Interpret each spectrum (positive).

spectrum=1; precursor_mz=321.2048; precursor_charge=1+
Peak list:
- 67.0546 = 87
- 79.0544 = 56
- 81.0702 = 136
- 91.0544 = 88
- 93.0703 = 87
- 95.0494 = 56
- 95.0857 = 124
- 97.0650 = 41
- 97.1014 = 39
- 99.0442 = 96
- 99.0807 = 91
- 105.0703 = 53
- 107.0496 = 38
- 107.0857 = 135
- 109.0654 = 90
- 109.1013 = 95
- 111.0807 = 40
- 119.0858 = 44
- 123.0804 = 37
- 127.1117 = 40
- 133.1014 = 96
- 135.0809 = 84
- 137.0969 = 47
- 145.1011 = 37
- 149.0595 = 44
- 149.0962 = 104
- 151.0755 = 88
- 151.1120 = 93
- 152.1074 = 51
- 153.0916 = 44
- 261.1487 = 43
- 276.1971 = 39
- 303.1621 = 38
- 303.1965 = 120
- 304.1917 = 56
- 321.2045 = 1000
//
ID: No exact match. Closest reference: FA 18:3;O2 ([M+H-H2O]+ 293.2111), shifted by +27.9949 (+CO). That gives C19H29O4+. The link is tentative. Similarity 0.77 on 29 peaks. Observed at 269 s.
Annotated peaks: 67.0546: C5H7+; 79.0544: C6H7+; 81.0702: C6H9+; 91.0544: C7H7+; 93.0703: C7H9+; 95.0494: C6H7O+; 95.0857: C7H11+; 97.0650: C6H9O+; 97.1014: C7H13+; 99.0442: C5H7O2+; 105.0703: C8H9+; 107.0496: C7H7O+; 107.0857: C8H11+; 109.0654: C7H9O+; 109.1013: C8H13+; 111.0807: C7H11O+; 119.0858: C9H11+; 123.0804: C8H11O+; 133.1014: C10H13+; 135.0809: C9H11O+; 137.0969: C9H13O+; 145.1011: C11H13+; 149.0595: C9H9O2+; 149.0962: C10H13O+; 151.0755: C9H11O2+; 151.1120: C10H15O+; 153.0916: C9H13O2+; 303.1965: C19H27O3+ (loss of H2O); 321.2045: C19H29O4+ precursor

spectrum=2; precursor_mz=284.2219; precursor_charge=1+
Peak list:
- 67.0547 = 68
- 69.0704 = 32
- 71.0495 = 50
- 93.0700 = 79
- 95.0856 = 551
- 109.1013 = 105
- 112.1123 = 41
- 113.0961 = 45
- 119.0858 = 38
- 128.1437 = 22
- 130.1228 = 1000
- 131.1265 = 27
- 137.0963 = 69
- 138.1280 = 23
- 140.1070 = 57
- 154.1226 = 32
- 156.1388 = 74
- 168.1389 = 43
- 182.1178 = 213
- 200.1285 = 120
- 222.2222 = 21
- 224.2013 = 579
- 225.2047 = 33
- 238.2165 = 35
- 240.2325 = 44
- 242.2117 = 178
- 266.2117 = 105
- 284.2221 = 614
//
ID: The ion is C16H30NO3+. (p = 1.00). Observed at 267 s.
Annotated peaks: 67.0547: C5H7+; 71.0495: C4H7O+; 93.0700: C7H9+; 95.0856: C7H11+; 109.1013: C8H13+; 112.1123: C7H14N+; 113.0961: C7H13O+; 130.1228: C7H16NO+; 137.0963: C9H13O+; 140.1070: C8H14NO+; 156.1388: C9H18NO+; 168.1389: C10H18NO+; 182.1178: C10H16NO2+; 200.1285: C10H18NO3+ (loss of C6H12); 224.2013: C14H26NO+ (loss of C2H4O2); 240.2325: C15H30NO+ (loss of CO2); 242.2117: C14H28NO2+ (loss of C2H2O); 266.2117: C16H28NO2+ (loss of H2O); 284.2221: C16H30NO3+ precursor

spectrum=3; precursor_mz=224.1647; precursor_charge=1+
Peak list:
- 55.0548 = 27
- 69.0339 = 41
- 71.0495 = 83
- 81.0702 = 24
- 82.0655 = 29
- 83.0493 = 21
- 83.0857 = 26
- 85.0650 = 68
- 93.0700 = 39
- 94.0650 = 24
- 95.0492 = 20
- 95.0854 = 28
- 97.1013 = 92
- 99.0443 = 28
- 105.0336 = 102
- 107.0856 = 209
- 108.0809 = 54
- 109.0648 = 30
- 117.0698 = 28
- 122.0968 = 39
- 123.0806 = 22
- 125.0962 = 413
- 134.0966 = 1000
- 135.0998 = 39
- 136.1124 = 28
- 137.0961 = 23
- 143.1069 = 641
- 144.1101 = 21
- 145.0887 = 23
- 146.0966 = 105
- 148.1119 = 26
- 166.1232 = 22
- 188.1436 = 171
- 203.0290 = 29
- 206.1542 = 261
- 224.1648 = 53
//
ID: The ion is C13H22NO2+. (p = 1.00). Observed at 254 s.
Annotated peaks: 69.0339: C4H5O+; 71.0495: C4H7O+; 85.0650: C5H9O+; 97.1013: C7H13+; 105.0336: C7H5O+; 107.0856: C8H11+; 108.0809: C7H10N+; 125.0962: C8H13O+ (loss of C5H9NO); 134.0966: C9H12N+ (loss of C4H10O2); 143.1069: C8H15O2+ (loss of C5H7N); 146.0966: C10H12N+ (loss of C3H10O2); 188.1436: C13H18N+ (loss of 2 H2O); 206.1542: C13H20NO+ (loss of H2O); 224.1648: C13H22NO2+ precursor

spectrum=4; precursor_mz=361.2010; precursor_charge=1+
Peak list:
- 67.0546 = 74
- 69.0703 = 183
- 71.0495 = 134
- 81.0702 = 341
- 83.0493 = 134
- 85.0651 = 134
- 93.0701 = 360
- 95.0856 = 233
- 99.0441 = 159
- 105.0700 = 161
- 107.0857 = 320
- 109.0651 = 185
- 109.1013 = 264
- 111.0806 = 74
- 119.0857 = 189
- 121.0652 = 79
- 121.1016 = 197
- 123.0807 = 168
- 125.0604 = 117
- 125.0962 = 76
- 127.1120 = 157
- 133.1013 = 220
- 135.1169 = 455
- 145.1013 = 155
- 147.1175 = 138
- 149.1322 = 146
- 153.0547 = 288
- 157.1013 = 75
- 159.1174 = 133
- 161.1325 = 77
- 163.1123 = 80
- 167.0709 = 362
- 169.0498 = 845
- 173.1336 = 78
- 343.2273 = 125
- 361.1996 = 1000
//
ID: Precursor ion composition C21H29O5+; no structure assigned. Observed at 271 s.
Annotated peaks: 67.0546: C5H7+; 69.0703: C5H9+; 71.0495: C4H7O+; 81.0702: C6H9+; 83.0493: C5H7O+; 85.0651: C5H9O+; 93.0701: C7H9+; 95.0856: C7H11+; 99.0441: C5H7O2+; 105.0700: C8H9+; 107.0857: C8H11+; 109.0651: C7H9O+; 109.1013: C8H13+; 111.0806: C7H11O+; 119.0857: C9H11+; 121.0652: C8H9O+; 121.1016: C9H13+; 123.0807: C8H11O+; 125.0604: C7H9O2+; 125.0962: C8H13O+; 127.1120: C8H15O+; 133.1013: C10H13+; 135.1169: C10H15+; 145.1013: C11H13+; 147.1175: C11H15+; 149.1322: C11H17+; 153.0547: C8H9O3+; 157.1013: C12H13+; 159.1174: C12H15+; 161.1325: C12H17+; 163.1123: C11H15O+; 167.0709: C9H11O3+; 169.0498: C8H9O4+; 173.1336: C13H17+; 361.1996: C21H29O5+ precursor

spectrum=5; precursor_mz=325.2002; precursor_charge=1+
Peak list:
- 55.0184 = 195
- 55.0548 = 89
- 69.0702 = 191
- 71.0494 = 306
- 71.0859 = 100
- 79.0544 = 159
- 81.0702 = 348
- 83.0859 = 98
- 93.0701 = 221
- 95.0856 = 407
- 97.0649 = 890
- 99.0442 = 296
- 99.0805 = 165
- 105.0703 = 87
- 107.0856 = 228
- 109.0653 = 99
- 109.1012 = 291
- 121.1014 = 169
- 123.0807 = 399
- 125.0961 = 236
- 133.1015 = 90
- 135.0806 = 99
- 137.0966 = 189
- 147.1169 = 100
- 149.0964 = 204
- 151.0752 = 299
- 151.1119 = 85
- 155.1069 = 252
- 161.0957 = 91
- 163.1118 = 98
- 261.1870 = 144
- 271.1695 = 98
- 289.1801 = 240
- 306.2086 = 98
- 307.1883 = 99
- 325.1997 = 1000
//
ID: Ion formula probably C18H29O5+. (p = 0.59). Observed at 265 s.
Annotated peaks: 55.0184: C3H3O+; 55.0548: C4H7+; 69.0702: C5H9+; 71.0494: C4H7O+; 71.0859: C5H11+; 79.0544: C6H7+; 81.0702: C6H9+; 83.0859: C6H11+; 93.0701: C7H9+; 95.0856: C7H11+; 97.0649: C6H9O+; 99.0442: C5H7O2+; 99.0805: C6H11O+; 105.0703: C8H9+; 107.0856: C8H11+; 109.0653: C7H9O+; 109.1012: C8H13+; 121.1014: C9H13+; 123.0807: C8H11O+; 125.0961: C8H13O+; 133.1015: C10H13+; 135.0806: C9H11O+; 137.0966: C9H13O+; 147.1169: C11H15+; 149.0964: C10H13O+; 151.0752: C9H11O2+; 151.1119: C10H15O+; 155.1069: C9H15O2+; 161.0957: C11H13O+; 163.1118: C11H15O+; 271.1695: C18H23O2+ (loss of 3 H2O); 289.1801: C18H25O3+ (loss of 2 H2O); 325.1997: C18H29O5+ precursor

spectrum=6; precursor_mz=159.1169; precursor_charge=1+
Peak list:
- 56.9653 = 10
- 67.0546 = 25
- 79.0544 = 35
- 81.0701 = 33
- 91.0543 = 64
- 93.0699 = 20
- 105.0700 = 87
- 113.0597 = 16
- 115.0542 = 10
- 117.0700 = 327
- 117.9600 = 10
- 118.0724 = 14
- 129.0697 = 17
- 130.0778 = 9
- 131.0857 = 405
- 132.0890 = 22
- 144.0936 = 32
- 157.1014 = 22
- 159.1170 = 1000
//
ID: The ion is C12H15+. (p = 1.00). Observed at 264 s.
Annotated peaks: 67.0546: C5H7+ (loss of C7H8); 79.0544: C6H7+ (loss of C6H8); 81.0701: C6H9+ (loss of C6H6); 91.0543: C7H7+ (loss of C5H8); 93.0699: C7H9+ (loss of C5H6); 105.0700: C8H9+ (loss of C4H6); 117.0700: C9H9+ (loss of C3H6); 129.0697: C10H9+ (loss of C2H6); 131.0857: C10H11+ (loss of C2H4); 159.1170: C12H15+ precursor

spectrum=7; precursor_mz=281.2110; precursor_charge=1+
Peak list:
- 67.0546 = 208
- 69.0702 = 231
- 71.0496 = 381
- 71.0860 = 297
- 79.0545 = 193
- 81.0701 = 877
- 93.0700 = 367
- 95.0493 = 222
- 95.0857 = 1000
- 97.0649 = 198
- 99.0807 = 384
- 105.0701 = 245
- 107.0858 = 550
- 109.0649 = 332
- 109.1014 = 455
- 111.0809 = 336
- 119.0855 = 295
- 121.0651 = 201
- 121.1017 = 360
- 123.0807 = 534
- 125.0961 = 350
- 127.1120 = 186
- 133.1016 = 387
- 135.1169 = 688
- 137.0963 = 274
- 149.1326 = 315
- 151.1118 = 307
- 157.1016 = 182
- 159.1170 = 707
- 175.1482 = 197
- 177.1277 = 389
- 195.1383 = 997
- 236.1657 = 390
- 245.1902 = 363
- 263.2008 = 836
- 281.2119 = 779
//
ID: The ion is C17H29O3+. (p = 0.99). Observed at 280 s.
Annotated peaks: 67.0546: C5H7+; 69.0702: C5H9+; 71.0496: C4H7O+; 71.0860: C5H11+; 79.0545: C6H7+; 81.0701: C6H9+; 93.0700: C7H9+; 95.0493: C6H7O+; 95.0857: C7H11+; 97.0649: C6H9O+; 99.0807: C6H11O+; 105.0701: C8H9+; 107.0858: C8H11+; 109.0649: C7H9O+; 109.1014: C8H13+; 111.0809: C7H11O+; 119.0855: C9H11+; 121.0651: C8H9O+; 121.1017: C9H13+; 123.0807: C8H11O+; 125.0961: C8H13O+; 127.1120: C8H15O+; 133.1016: C10H13+; 135.1169: C10H15+; 137.0963: C9H13O+; 149.1326: C11H17+; 151.1118: C10H15O+; 175.1482: C13H19+; 177.1277: C12H17O+; 195.1383: C12H19O2+ (loss of C5H10O); 245.1902: C17H25O+ (loss of 2 H2O); 263.2008: C17H27O2+ (loss of H2O); 281.2119: C17H29O3+ precursor

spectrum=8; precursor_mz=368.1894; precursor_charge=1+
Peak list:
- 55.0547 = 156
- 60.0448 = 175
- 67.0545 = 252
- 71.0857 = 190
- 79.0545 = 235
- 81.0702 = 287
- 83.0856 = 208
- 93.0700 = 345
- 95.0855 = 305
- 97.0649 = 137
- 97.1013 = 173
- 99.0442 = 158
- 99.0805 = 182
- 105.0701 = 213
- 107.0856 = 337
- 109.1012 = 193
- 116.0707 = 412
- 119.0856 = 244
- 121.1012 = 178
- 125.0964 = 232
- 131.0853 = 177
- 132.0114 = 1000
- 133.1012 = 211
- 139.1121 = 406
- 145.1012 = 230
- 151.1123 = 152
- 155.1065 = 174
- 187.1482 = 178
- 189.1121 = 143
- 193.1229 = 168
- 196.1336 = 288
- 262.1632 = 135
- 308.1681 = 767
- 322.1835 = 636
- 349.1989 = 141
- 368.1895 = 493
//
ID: Likely formula C19H29NO4S ([M+H]+, ion C19H30NO4S+). (p = 0.84). Observed at 277 s.
Annotated peaks: 55.0547: C4H7+; 60.0448: C2H6NO+; 67.0545: C5H7+; 71.0857: C5H11+; 79.0545: C6H7+; 81.0702: C6H9+; 83.0856: C6H11+; 93.0700: C7H9+; 95.0855: C7H11+; 97.0649: C6H9O+; 97.1013: C7H13+; 99.0442: C5H7O2+; 99.0805: C6H11O+; 105.0701: C8H9+; 107.0856: C8H11+; 109.1012: C8H13+; 116.0707: C5H10NO2+; 119.0856: C9H11+; 121.1012: C9H13+; 125.0964: C8H13O+; 131.0853: C10H11+; 132.0114: C4H6NO2S+; 133.1012: C10H13+; 139.1121: C9H15O+; 145.1012: C11H13+; 151.1123: C10H15O+; 155.1065: C9H15O2+; 187.1482: C14H19+; 189.1121: C9H17O4+; 193.1229: C12H17O2+; 196.1336: C11H18NO2+; 262.1632: C16H24NS+; 308.1681: C17H26NO2S+ (loss of C2H4O2); 322.1835: C18H28NO2S+ (loss of CH2O2); 368.1895: C19H30NO4S+ precursor

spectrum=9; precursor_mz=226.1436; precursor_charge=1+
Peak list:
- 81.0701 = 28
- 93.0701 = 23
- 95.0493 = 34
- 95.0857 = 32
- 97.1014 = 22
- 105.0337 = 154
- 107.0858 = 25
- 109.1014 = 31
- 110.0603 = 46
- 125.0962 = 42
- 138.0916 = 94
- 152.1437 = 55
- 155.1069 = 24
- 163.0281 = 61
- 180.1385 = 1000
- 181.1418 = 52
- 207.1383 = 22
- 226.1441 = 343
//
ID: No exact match. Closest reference: Geranic acid, CC(C)=CCCC(C)=CC(=O)O ([M+H]+ 169.1223), shifted by +57.0215 (+C2H3NO). Ion C12H20NO3+, neutral C12H19NO3. The formula is firmer than the structure. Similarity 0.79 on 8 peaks. Observed at 268 s.
Annotated peaks: 81.0701: C6H9+; 95.0857: C7H11+; 107.0858: C8H11+; 109.1014: C8H13+; 110.0603: C6H8NO+; 138.0916: C8H12NO+ (loss of C4H8O2); 180.1385: C11H18NO+ (loss of CH2O2); 226.1441: C12H20NO3+ precursor

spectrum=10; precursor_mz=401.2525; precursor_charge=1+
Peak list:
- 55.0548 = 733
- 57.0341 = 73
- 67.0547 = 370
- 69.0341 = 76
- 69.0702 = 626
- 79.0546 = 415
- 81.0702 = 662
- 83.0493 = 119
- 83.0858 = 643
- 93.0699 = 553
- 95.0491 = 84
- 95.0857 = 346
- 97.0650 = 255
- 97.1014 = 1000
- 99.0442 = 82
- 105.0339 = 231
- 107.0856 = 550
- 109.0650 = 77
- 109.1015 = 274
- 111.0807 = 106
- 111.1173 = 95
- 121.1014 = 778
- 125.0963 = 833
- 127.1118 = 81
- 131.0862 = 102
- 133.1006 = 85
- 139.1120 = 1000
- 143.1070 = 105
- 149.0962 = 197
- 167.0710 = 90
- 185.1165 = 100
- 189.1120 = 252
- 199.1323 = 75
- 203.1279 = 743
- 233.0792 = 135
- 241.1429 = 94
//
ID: Likely formula C21H36O7 ([M+H]+, ion C21H37O7+). (p = 0.77). Observed at 282 s.
Annotated peaks: 55.0548: C4H7+; 57.0341: C3H5O+; 67.0547: C5H7+; 69.0341: C4H5O+; 69.0702: C5H9+; 79.0546: C6H7+; 81.0702: C6H9+; 83.0493: C5H7O+; 83.0858: C6H11+; 93.0699: C7H9+; 95.0491: C6H7O+; 95.0857: C7H11+; 97.0650: C6H9O+; 97.1014: C7H13+; 99.0442: C5H7O2+; 105.0339: C7H5O+; 107.0856: C8H11+; 109.0650: C7H9O+; 109.1015: C8H13+; 111.0807: C7H11O+; 111.1173: C8H15+; 121.1014: C9H13+; 125.0963: C8H13O+; 127.1118: C8H15O+; 131.0862: C10H11+; 133.1006: C10H13+; 139.1120: C9H15O+; 143.1070: C8H15O2+; 149.0962: C10H13O+; 167.0710: C9H11O3+; 189.1120: C9H17O4+; 199.1323: C11H19O3+; 203.1279: C10H19O4+; 241.1429: C13H21O4+
Chance of each structure for C21H36O7 [M+H]+: Bonactin, CCC(O)CC1CCC(C(C)C(=O)OC(C)CC2CCC(C(C)C(=O)O)O2)O1 10%; not listed 90%

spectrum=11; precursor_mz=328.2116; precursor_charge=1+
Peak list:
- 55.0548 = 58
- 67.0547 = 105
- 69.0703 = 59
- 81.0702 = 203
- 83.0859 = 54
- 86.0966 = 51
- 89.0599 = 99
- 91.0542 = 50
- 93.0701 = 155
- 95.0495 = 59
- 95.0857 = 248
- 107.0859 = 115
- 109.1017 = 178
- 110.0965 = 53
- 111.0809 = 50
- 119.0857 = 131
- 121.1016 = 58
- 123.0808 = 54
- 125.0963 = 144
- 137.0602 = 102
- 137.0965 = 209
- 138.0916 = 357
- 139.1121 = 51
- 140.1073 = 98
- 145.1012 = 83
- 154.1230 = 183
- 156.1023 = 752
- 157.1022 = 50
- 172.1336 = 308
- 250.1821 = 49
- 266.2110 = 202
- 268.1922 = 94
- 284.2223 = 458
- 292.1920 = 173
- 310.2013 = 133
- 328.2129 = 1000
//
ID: The ion is C17H30NO5+. (p = 0.99). Observed at 268 s.
Annotated peaks: 55.0548: C4H7+; 67.0547: C5H7+; 69.0703: C5H9+; 81.0702: C6H9+; 83.0859: C6H11+; 86.0966: C5H12N+; 91.0542: C7H7+; 93.0701: C7H9+; 95.0495: C6H7O+; 95.0857: C7H11+; 107.0859: C8H11+; 109.1017: C8H13+; 110.0965: C7H12N+; 111.0809: C7H11O+; 119.0857: C9H11+; 121.1016: C9H13+; 123.0808: C8H11O+; 125.0963: C8H13O+; 137.0602: C8H9O2+; 137.0965: C9H13O+; 138.0916: C8H12NO+; 139.1121: C9H15O+; 140.1073: C8H14NO+; 145.1012: C11H13+; 154.1230: C9H16NO+; 156.1023: C8H14NO2+; 157.1022: C12H13+; 172.1336: C9H18NO2+; 266.2110: C16H28NO2+ (loss of CH2O3); 268.1922: C15H26NO3+ (loss of C2H4O2); 284.2223: C16H30NO3+ (loss of CO2); 292.1920: C17H26NO3+ (loss of 2 H2O); 310.2013: C17H28NO4+ (loss of H2O); 328.2129: C17H30NO5+ precursor

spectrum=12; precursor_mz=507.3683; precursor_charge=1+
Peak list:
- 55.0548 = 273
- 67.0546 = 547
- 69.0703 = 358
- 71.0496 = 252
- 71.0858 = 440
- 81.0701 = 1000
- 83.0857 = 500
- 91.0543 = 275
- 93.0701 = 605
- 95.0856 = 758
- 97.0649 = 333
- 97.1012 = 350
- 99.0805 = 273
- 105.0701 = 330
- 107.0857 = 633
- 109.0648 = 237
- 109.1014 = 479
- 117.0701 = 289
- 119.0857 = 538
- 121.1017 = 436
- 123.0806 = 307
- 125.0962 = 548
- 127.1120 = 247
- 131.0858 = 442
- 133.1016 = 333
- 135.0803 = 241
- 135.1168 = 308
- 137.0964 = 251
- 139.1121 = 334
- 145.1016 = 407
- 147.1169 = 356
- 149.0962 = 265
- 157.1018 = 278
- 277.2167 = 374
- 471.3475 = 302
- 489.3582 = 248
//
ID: The ion is C30H51O6+. (p = 0.99). Observed at 263 s.
Annotated peaks: 55.0548: C4H7+; 67.0546: C5H7+; 69.0703: C5H9+; 71.0496: C4H7O+; 71.0858: C5H11+; 81.0701: C6H9+; 83.0857: C6H11+; 91.0543: C7H7+; 93.0701: C7H9+; 95.0856: C7H11+; 97.0649: C6H9O+; 97.1012: C7H13+; 99.0805: C6H11O+; 105.0701: C8H9+; 107.0857: C8H11+; 109.0648: C7H9O+; 109.1014: C8H13+; 117.0701: C9H9+; 119.0857: C9H11+; 121.1017: C9H13+; 123.0806: C8H11O+; 125.0962: C8H13O+; 127.1120: C8H15O+; 131.0858: C10H11+; 133.1016: C10H13+; 135.0803: C9H11O+; 135.1168: C10H15+; 137.0964: C9H13O+; 139.1121: C9H15O+; 145.1016: C11H13+; 147.1169: C11H15+; 149.0962: C10H13O+; 157.1018: C12H13+; 277.2167: C18H29O2+; 471.3475: C30H47O4+ (loss of 2 H2O); 489.3582: C30H49O5+ (loss of H2O)

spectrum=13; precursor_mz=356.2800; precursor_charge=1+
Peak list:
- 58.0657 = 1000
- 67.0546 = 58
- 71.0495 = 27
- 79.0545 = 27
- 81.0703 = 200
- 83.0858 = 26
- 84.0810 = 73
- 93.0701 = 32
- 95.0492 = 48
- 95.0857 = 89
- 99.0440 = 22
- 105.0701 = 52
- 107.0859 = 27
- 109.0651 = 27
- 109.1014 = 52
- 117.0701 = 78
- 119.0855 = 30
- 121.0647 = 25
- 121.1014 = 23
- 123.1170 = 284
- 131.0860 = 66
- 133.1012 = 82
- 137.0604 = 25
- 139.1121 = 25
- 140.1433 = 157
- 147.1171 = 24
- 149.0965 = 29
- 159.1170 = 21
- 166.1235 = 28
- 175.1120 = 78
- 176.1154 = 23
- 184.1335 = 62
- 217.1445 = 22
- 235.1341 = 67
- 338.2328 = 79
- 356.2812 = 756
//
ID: The ion is C20H38NO4+. Likely class: Fatty Acyls. (p = 1.00). Observed at 269 s.
Annotated peaks: 58.0657: C3H8N+; 67.0546: C5H7+; 81.0703: C6H9+; 84.0810: C5H10N+; 95.0492: C6H7O+; 95.0857: C7H11+; 105.0701: C8H9+; 109.1014: C8H13+; 117.0701: C9H9+; 123.1170: C9H15+; 131.0860: C10H11+; 133.1012: C10H13+; 140.1433: C9H18N+; 175.1120: C12H15O+; 184.1335: C10H18NO2+; 356.2812: C20H38NO4+ precursor

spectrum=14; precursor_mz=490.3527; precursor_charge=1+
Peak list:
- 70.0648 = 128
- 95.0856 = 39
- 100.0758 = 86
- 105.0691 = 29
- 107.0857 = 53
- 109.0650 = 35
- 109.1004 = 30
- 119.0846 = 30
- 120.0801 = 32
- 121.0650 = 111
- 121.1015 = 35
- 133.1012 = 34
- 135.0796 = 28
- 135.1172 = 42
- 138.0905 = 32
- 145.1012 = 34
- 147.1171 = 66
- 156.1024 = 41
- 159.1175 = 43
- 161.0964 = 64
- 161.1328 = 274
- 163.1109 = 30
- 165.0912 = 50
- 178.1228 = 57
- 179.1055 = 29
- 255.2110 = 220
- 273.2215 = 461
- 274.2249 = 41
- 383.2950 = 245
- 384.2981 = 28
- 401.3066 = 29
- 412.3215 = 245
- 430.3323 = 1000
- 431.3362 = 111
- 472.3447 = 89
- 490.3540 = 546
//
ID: The ion is C29H48NO5+. Likely class: Steroids and steroid derivatives. (p = 1.00). Observed at 260 s.
Annotated peaks: 70.0648: C4H8N+; 100.0758: C5H10NO+; 107.0857: C8H11+; 121.0650: C8H9O+; 135.1172: C10H15+; 147.1171: C11H15+; 156.1024: C8H14NO2+; 159.1175: C12H15+; 161.0964: C11H13O+; 161.1328: C12H17+; 165.0912: C10H13O2+; 178.1228: C11H16NO+; 255.2110: C19H27+; 273.2215: C19H29O+; 383.2950: C26H39O2+; 412.3215: C27H42NO2+ (loss of C2H6O3); 430.3323: C27H44NO3+ (loss of C2H4O2); 472.3447: C29H46NO4+ (loss of H2O); 490.3540: C29H48NO5+ precursor

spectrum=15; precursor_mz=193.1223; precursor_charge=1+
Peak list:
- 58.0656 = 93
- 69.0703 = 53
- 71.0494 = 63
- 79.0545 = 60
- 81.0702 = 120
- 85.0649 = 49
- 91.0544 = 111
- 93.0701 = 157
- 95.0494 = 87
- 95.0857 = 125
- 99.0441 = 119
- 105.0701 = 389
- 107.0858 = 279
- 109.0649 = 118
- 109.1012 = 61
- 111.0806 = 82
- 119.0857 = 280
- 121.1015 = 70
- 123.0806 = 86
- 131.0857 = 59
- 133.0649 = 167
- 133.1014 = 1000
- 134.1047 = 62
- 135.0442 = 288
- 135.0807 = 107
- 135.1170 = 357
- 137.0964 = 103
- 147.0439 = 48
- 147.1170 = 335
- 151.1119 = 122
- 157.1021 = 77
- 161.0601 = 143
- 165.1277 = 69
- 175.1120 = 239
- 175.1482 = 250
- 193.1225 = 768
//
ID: The ion is C12H17O2+. (p = 1.00). Observed at 255 s.
Annotated peaks: 69.0703: C5H9+; 71.0494: C4H7O+; 79.0545: C6H7+; 81.0702: C6H9+; 85.0649: C5H9O+; 91.0544: C7H7+; 93.0701: C7H9+; 95.0494: C6H7O+ (loss of C6H10O); 95.0857: C7H11+ (loss of C5H6O2); 99.0441: C5H7O2+ (loss of C7H10); 105.0701: C8H9+ (loss of C4H8O2); 107.0858: C8H11+ (loss of C4H6O2); 109.0649: C7H9O+ (loss of C5H8O); 109.1012: C8H13+ (loss of C4H4O2); 111.0806: C7H11O+ (loss of C5H6O); 119.0857: C9H11+ (loss of C3H6O2); 121.1015: C9H13+ (loss of C3H4O2); 123.0806: C8H11O+ (loss of C4H6O); 131.0857: C10H11+ (loss of C2H6O2); 133.0649: C9H9O+ (loss of C3H8O); 133.1014: C10H13+ (loss of C2H4O2); 135.0442: C8H7O2+ (loss of C4H10); 135.0807: C9H11O+ (loss of C3H6O); 135.1170: C10H15+ (loss of C2H2O2); 137.0964: C9H13O+ (loss of C3H4O); 147.1170: C11H15+ (loss of CH2O2); 151.1119: C10H15O+ (loss of C2H2O); 157.1021: C12H13+ (loss of 2 H2O); 165.1277: C11H17O+ (loss of CO); 175.1120: C12H15O+ (loss of H2O); 193.1225: C12H17O2+ precursor

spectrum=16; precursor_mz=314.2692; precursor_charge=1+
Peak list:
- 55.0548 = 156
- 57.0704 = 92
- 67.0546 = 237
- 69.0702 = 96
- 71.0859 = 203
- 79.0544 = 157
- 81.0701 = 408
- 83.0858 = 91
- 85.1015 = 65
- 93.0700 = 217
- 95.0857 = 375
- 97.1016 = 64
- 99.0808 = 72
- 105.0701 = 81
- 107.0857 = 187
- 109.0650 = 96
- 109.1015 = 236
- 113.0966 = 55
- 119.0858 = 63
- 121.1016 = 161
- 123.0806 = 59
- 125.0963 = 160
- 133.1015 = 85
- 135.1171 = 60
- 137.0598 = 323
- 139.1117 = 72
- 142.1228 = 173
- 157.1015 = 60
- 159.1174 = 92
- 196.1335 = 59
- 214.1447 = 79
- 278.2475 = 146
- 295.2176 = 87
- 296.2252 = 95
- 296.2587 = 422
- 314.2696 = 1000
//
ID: The ion is C18H36NO3+. (p = 1.00). Observed at 280 s.
Annotated peaks: 55.0548: C4H7+; 57.0704: C4H9+; 67.0546: C5H7+; 69.0702: C5H9+; 71.0859: C5H11+; 79.0544: C6H7+; 81.0701: C6H9+; 83.0858: C6H11+; 85.1015: C6H13+; 93.0700: C7H9+; 95.0857: C7H11+; 97.1016: C7H13+; 99.0808: C6H11O+; 105.0701: C8H9+; 107.0857: C8H11+; 109.0650: C7H9O+; 109.1015: C8H13+; 113.0966: C7H13O+; 119.0858: C9H11+; 121.1016: C9H13+; 123.0806: C8H11O+; 125.0963: C8H13O+; 133.1015: C10H13+; 135.1171: C10H15+; 137.0598: C8H9O2+; 139.1117: C9H15O+; 142.1228: C8H16NO+; 157.1015: C12H13+; 159.1174: C12H15+; 214.1447: C11H20NO3+; 278.2475: C18H32NO+ (loss of 2 H2O); 296.2587: C18H34NO2+ (loss of H2O); 314.2696: C18H36NO3+ precursor

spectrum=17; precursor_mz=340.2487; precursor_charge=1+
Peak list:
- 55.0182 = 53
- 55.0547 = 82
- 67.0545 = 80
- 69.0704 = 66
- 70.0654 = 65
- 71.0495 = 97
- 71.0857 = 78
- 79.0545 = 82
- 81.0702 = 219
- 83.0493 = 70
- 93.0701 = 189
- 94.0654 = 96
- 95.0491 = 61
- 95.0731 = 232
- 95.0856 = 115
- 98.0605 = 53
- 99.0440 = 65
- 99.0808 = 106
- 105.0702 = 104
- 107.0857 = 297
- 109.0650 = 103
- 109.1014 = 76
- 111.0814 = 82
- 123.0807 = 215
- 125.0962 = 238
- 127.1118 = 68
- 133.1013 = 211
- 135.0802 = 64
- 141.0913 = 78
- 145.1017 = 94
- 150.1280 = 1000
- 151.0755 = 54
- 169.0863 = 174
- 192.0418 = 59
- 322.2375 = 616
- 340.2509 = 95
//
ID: The ion is C19H34NO4+. (p = 0.98). Observed at 280 s.
Annotated peaks: 55.0182: C3H3O+; 55.0547: C4H7+; 67.0545: C5H7+; 69.0704: C5H9+; 70.0654: C4H8N+; 71.0495: C4H7O+; 71.0857: C5H11+; 79.0545: C6H7+; 81.0702: C6H9+; 83.0493: C5H7O+; 93.0701: C7H9+; 94.0654: C6H8N+; 95.0491: C6H7O+; 95.0856: C7H11+; 98.0605: C5H8NO+; 99.0440: C5H7O2+; 99.0808: C6H11O+; 105.0702: C8H9+; 107.0857: C8H11+; 109.0650: C7H9O+; 109.1014: C8H13+; 111.0814: C7H11O+; 123.0807: C8H11O+; 125.0962: C8H13O+; 127.1118: C8H15O+; 133.1013: C10H13+; 135.0802: C9H11O+; 141.0913: C8H13O2+; 145.1017: C11H13+; 150.1280: C10H16N+; 151.0755: C9H11O2+; 169.0863: C9H13O3+; 322.2375: C19H32NO3+ (loss of H2O); 340.2509: C19H34NO4+ precursor

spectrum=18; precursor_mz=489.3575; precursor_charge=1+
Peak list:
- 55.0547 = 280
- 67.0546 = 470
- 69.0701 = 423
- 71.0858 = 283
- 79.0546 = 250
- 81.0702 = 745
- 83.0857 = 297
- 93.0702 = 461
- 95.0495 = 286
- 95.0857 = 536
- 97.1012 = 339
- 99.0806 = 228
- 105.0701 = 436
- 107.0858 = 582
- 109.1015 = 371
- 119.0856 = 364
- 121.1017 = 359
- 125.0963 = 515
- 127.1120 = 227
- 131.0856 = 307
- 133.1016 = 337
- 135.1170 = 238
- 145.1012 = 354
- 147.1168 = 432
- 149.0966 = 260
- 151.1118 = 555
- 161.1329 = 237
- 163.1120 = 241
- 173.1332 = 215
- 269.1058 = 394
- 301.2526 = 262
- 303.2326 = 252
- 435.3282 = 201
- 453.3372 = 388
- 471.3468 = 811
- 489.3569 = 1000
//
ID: The ion is C30H49O5+. (p = 0.99). Observed at 263 s.
Annotated peaks: 55.0547: C4H7+; 67.0546: C5H7+; 69.0701: C5H9+; 71.0858: C5H11+; 79.0546: C6H7+; 81.0702: C6H9+; 83.0857: C6H11+; 93.0702: C7H9+; 95.0495: C6H7O+; 95.0857: C7H11+; 97.1012: C7H13+; 99.0806: C6H11O+; 105.0701: C8H9+; 107.0858: C8H11+; 109.1015: C8H13+; 119.0856: C9H11+; 121.1017: C9H13+; 125.0963: C8H13O+; 127.1120: C8H15O+; 131.0856: C10H11+; 133.1016: C10H13+; 135.1170: C10H15+; 145.1012: C11H13+; 147.1168: C11H15+; 149.0966: C10H13O+; 151.1118: C10H15O+; 161.1329: C12H17+; 163.1120: C11H15O+; 173.1332: C13H17+; 301.2526: C21H33O+; 303.2326: C20H31O2+; 435.3282: C30H43O2+ (loss of 3 H2O); 453.3372: C30H45O3+ (loss of 2 H2O); 471.3468: C30H47O4+ (loss of H2O); 489.3569: C30H49O5+ precursor

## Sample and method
Source: Homo sapiens
Acquired on: Q Exactive
Sample metadata: extract: 50% ethanol; material: feces; swab type: S2; method: C18 RP-UHPLC Q Exactive positive
Dataset: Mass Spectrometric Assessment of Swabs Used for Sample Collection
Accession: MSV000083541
